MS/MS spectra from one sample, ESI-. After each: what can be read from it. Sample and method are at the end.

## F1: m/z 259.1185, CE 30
moderate [10-40%] | 99.0451 [C5H7O2-]; 111.0813 [C7H11O-]
major [40-100%] | 59.0139 [C2H3O2-]; 87.0087 [C3H3O3-]; 259.1196 [C12H19O6- precursor]
What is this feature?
Composition C12H19O6-; not identified further. RT 1.6 min.

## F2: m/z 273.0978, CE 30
moderate [10-40%] | 113.0613 [C6H9O2-]; 143.0720 [C7H11O3-]
major [40-100%] | 59.0139 [C2H3O2-]; 87.0086 [C3H3O3-]; 213.0775 [C10H13O5- loss of C2H4O2]; 273.0981 [C12H17O7- precursor]
What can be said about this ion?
Composition C12H17O7-; not identified further. RT 1.6 min.

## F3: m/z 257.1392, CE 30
moderate [10-40%] | 58.9178; 87.0087 [C3H3O3-]; 153.0918 [C9H13O2-]; 155.0717 [C8H11O3-]
major [40-100%] | 59.0139 [C2H3O2-]; 83.0503 [C5H7O-]; 257.1403 [C13H21O5- precursor]
Best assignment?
Composition C13H21O5-; not identified further. RT 1.6 min.

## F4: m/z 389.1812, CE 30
moderate [10-40%] | 87.0090 [C3H3O3-]; 126.8640; 223.1444
major [40-100%] | 59.0138 [C2H3O2-]
Best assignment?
Composition C18H29O9-; not identified further. RT 1.6 min.

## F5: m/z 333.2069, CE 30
moderate [10-40%] | 64.9721; 71.0508 [C4H7O-]; 79.9153; 87.0085 [C3H3O3-]; 97.0652 [C6H9O-]; 181.9665; 247.0248
major [40-100%] | 59.0138 [C2H3O2-]
Best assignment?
Composition C20H29O4-; not identified further. RT 1.6 min.
Chance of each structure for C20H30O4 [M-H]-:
- 11-epi-sinulariolide, C=C1C(=O)OC2(C)CCC1CC1OC1(C)CCC=C(C)CCC2O (0.12)
- C=CC1(C)CCC(C(C)=O)C(OC(=O)C=CC(C)(C)O)C1C(=C)C (0.03)
- other (0.85)

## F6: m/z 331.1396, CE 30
minor [0-10%] | 100.1133; 156.8346
moderate [10-40%] | 87.0089 [C3H3O3-]; 271.1201
major [40-100%] | 59.0138 [C2H3O2-]
What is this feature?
Composition C15H23O8-; not identified further. RT 1.7 min.

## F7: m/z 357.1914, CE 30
moderate [10-40%] | 87.0084 [C3H3O3-]; 113.0616 [C6H9O2-]; 143.0713 [C7H11O3-]; 357.1917 [C18H29O7- precursor]
major [40-100%] | 59.0138 [C2H3O2-]
Best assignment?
Composition C18H29O7-; not identified further. RT 1.7 min.

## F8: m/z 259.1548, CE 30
moderate [10-40%] | 96.9314; 99.0450 [C5H7O2-]; 113.0610 [C6H9O2-]; 143.0722 [C7H11O3-]; 259.1553 [C13H23O5- precursor]
major [40-100%] | 59.0139 [C2H3O2-]; 87.0084 [C3H3O3-]
Best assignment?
Composition C13H23O5-; not identified further. RT 1.7 min.

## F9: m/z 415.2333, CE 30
moderate [10-40%] | 87.0091 [C3H3O3-]; 99.1009; 188.1424; 288.3308
major [40-100%] | 59.0139 [C2H3O2-]
What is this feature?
Composition C21H35O8-; not identified further. RT 1.7 min.

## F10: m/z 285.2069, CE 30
moderate [10-40%] | 59.0403; 67.0655; 223.2070 [C15H27O- loss of CH2O3]
major [40-100%] | 59.0140 [C2H3O2-]; 87.0088 [C3H3O3-]; 285.2083 [C16H29O4- precursor]
Identity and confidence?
Composition C16H29O4-; not identified further. RT 1.7 min.

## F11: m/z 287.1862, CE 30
moderate [10-40%] | 53.9543; 73.0293 [C3H5O2-]; 87.0086 [C3H3O3-]; 97.0657 [C6H9O-]; 113.0603 [C6H9O2-]
major [40-100%] | 59.0138 [C2H3O2-]
What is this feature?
Composition C15H27O5-; not identified further. RT 1.7 min.

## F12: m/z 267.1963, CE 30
moderate [10-40%] | 223.2067 [C15H27O- loss of CO2]; 242.3033
major [40-100%] | 267.1968 [C16H27O3- precursor]
Annotation?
Composition C16H27O3-; not identified further. This ion alone may not settle the call. RT 1.7 min.

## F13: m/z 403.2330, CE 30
moderate [10-40%] | 57.0345 [C3H5O-]; 87.0091 [C3H3O3-]; 113.0606 [C6H9O2-]
major [40-100%] | 59.0138 [C2H3O2-]
Identity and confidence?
Composition C20H35O8-; not identified further. RT 1.7 min.

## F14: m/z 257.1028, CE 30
moderate [10-40%] | 153.0917 [C9H13O2-]
major [40-100%] | 83.0503 [C5H7O-]; 87.0087 [C3H3O3-]; 257.1053 [C12H17O6- precursor]
Identity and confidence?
Composition C12H17O6-; not identified further. RT 1.7 min.

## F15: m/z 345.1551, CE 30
moderate [10-40%] | 51.9257; 54.0816; 65.0460; 113.0613 [C6H9O2-]; 345.1542 [C16H25O8- precursor]
major [40-100%] | 59.0139 [C2H3O2-]; 87.0087 [C3H3O3-]
Identity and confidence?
Composition C16H25O8-; not identified further. RT 1.7 min.

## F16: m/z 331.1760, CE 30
minor [0-10%] | 133.9217
moderate [10-40%] | 87.0088 [C3H3O3-]; 271.1199
major [40-100%] | 59.0138 [C2H3O2-]
Which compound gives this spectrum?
Composition C16H27O7-; not identified further. RT 1.7 min.

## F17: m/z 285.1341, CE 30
moderate [10-40%] | 73.0295 [C3H5O2-]; 87.0088 [C3H3O3-]; 99.0448 [C5H7O2-]; 104.9719; 121.0299 [C7H5O2-]
major [40-100%] | 59.0140 [C2H3O2-]
Best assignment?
Composition C14H21O6-; not identified further. RT 1.7 min.

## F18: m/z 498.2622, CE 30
minor [0-10%] | 59.0138 [C2H3O2-]; 101.8654; 214.0489 [C5H13NO6P-]; 301.2570; 321.0045; 498.2571 [C25H41NO7P- precursor]
moderate [10-40%] | 61.9884; 257.2275 [C19H29-]
major [40-100%] | 301.2173 [C20H29O2-]
Best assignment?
Level 3: LPE 20:5 | C25H42NO7P | [M-H]-. RT 1.7 min.

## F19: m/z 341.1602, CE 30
major [40-100%] | 59.0137 [C2H3O2-]; 87.0085 [C3H3O3-]
What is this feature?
Composition C17H25O7-; not identified further. RT 1.7 min.

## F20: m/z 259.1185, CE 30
moderate [10-40%] | 78.1105; 96.9929 [C4HO3-]; 99.0453 [C5H7O2-]; 102.8934; 143.0354 [C6H7O4-]; 143.0710 [C7H11O3-]; 180.9891
major [40-100%] | 59.0138 [C2H3O2-]; 87.0083 [C3H3O3-]; 259.1194 [C12H19O6- precursor]
What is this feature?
Composition C12H19O6-; not identified further. RT 1.7 min.

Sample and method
Acquired on: Thermo Orbitrap ID-X Tribrid
Method: negative mode lipidomics, C18
Run type: pooled QC
Sample: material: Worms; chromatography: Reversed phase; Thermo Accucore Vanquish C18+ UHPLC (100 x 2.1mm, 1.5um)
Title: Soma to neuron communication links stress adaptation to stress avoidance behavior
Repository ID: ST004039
